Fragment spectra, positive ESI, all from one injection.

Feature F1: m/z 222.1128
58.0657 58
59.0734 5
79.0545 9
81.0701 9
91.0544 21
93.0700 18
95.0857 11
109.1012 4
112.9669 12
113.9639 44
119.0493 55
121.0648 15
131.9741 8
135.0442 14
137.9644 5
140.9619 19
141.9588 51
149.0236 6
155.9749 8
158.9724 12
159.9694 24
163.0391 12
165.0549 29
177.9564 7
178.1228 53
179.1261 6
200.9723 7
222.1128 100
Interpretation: Ion formula C12H16NO3+; adduct and structure open. (p = 1.00). It comes off at 266 s.
Fragment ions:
58.0657 = C3H8N+ (loss of C9H8O3)
79.0545 = C6H7+ (loss of C6H9NO3)
81.0701 = C6H9+ (loss of C6H7NO3)
91.0544 = C7H7+ (loss of C5H9NO3)
93.0700 = C7H9+ (loss of C5H7NO3)
95.0857 = C7H11+ (loss of C5H5NO3)
109.1012 = C8H13+ (loss of C4H3NO3)
119.0493 = C8H7O+ (loss of C4H9NO2)
121.0648 = C8H9O+ (loss of C4H7NO2)
135.0442 = C8H7O2+ (loss of C4H9NO)
149.0236 = C8H5O3+ (loss of C4H11N)
163.0391 = C9H7O3+ (loss of C3H9N)
165.0549 = C9H9O3+ (loss of C3H7N)
178.1228 = C11H16NO+ (loss of CO2)
222.1128 = precursor

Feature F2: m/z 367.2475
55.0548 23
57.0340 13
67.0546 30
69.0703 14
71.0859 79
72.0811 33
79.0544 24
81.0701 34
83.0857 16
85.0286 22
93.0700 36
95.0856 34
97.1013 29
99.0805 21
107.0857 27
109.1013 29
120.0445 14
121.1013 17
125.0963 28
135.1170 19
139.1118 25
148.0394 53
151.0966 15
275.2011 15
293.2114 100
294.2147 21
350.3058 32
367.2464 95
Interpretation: Ion formula C21H35O5+; adduct and structure open. (p = 0.96). It comes off at 272 s.
Fragment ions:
55.0548 = C4H7+
57.0340 = C3H5O+
67.0546 = C5H7+
69.0703 = C5H9+
71.0859 = C5H11+
79.0544 = C6H7+
81.0701 = C6H9+
83.0857 = C6H11+
85.0286 = C4H5O2+
93.0700 = C7H9+
95.0856 = C7H11+
97.1013 = C7H13+
99.0805 = C6H11O+
107.0857 = C8H11+
109.1013 = C8H13+
125.0963 = C8H13O+
135.1170 = C10H15+
139.1118 = C9H15O+
151.0966 = C6H15O4+
275.2011 = C18H27O2+ (loss of C3H8O3)
293.2114 = C18H29O3+ (loss of C3H6O2)
367.2464 = precursor

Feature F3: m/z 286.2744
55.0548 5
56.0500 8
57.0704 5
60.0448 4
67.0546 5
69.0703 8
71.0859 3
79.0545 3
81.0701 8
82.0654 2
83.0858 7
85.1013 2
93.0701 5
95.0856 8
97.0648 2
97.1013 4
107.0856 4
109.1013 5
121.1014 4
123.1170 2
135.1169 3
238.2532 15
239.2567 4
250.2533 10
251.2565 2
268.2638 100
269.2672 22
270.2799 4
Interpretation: Ion C17H36NO2+, likely [M+H]+ of C17H35NO2; structure open. Likely class: Organooxygen compounds. (p = 0.96). It comes off at 274 s.
Fragment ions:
55.0548 = C4H7+
56.0500 = C3H6N+
57.0704 = C4H9+
60.0448 = C2H6NO+
67.0546 = C5H7+
69.0703 = C5H9+
81.0701 = C6H9+
83.0858 = C6H11+
93.0701 = C7H9+ (loss of C10H27NO2)
95.0856 = C7H11+ (loss of C10H25NO2)
109.1013 = C8H13+ (loss of C9H23NO2)
238.2532 = C16H32N+ (loss of CH4O2)
250.2533 = C17H32N+ (loss of 2 H2O)
268.2638 = C17H34NO+ (loss of H2O)

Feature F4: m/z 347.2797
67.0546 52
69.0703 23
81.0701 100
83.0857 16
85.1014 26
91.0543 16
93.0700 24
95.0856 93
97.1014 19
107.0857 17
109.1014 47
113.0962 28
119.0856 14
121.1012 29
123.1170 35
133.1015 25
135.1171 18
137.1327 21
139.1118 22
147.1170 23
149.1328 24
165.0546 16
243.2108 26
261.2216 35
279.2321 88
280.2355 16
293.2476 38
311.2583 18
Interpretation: Ion C19H39O5+, likely [M+H]+ of C19H38O5; structure open. (p = 0.99). It comes off at 265 s.
Fragment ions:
67.0546 = C5H7+
69.0703 = C5H9+
81.0701 = C6H9+
83.0857 = C6H11+
85.1014 = C6H13+
91.0543 = C7H7+
93.0700 = C7H9+
95.0856 = C7H11+
97.1014 = C7H13+
107.0857 = C8H11+
109.1014 = C8H13+
113.0962 = C7H13O+
119.0856 = C9H11+
123.1170 = C9H15+
133.1015 = C10H13+
135.1171 = C10H15+
137.1327 = C10H17+
139.1118 = C9H15O+
147.1170 = C11H15+
149.1328 = C11H17+ (loss of C8H22O5)
243.2108 = C18H27+ (loss of CH12O5)
261.2216 = C18H29O+ (loss of CH10O4)
279.2321 = C18H31O2+ (loss of CH8O3)
293.2476 = C19H33O2+ (loss of 3 H2O)
311.2583 = C19H35O3+ (loss of 2 H2O)
Chance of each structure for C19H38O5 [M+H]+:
0.30 methyl (9S,12S,13S)-9,12,13-trihydroxyoctadecanoate, CCCCCC(O)C(O)CCC(O)CCCCCCCC(=O)OC
0.05 methyl 9,10,13-trihydroxyoctadecanoate, CCCCCC(O)CCC(O)C(O)CCCCCCCC(=O)OC
0.03 methyl 9,10,12-trihydroxyoctadecanoate, CCCCCCC(O)CC(O)C(O)CCCCCCCC(=O)OC
0.03 CCCCCC(O)C(O)CC(O)CCCCCCCCC(=O)OC (in silico)
0.59 not listed

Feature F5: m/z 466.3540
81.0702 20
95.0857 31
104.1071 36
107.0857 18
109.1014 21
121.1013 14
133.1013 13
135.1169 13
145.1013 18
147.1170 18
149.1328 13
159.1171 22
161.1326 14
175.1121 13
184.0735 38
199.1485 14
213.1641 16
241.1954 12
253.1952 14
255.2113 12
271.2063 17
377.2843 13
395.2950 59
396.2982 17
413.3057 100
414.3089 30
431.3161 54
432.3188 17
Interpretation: Precursor ion composition C27H48NO5+; no structure assigned. It comes off at 266 s.
Fragment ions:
81.0702 = C6H9+
95.0857 = C7H11+
104.1071 = C5H14NO+
107.0857 = C8H11+
109.1014 = C8H13+
133.1013 = C10H13+
135.1169 = C10H15+
145.1013 = C11H13+
147.1170 = C11H15+
149.1328 = C11H17+
159.1171 = C12H15+
161.1326 = C12H17+
175.1121 = C12H15O+
184.0735 = C9H12O4+•
199.1485 = C15H19+
213.1641 = C16H21+
241.1954 = C18H25+
253.1952 = C19H25+
255.2113 = C19H27+
377.2843 = C27H37O+ (loss of H11NO4)
395.2950 = C27H39O2+ (loss of H9NO3)
413.3057 = C27H41O3+ (loss of 2 H2O + NH3)
431.3161 = C27H43O4+ (loss of H2O + NH3)

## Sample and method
Organism: Mus musculus
Instrument: Q Exactive
Preparation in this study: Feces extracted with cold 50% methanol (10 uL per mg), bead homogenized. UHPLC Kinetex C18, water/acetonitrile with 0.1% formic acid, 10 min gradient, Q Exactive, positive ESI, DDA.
Material: feces
Method: C18 positive mode DDA Q Exactive
Data set: Maternal Infant Mouse Antibiotics
Tags: antibiotics, milk
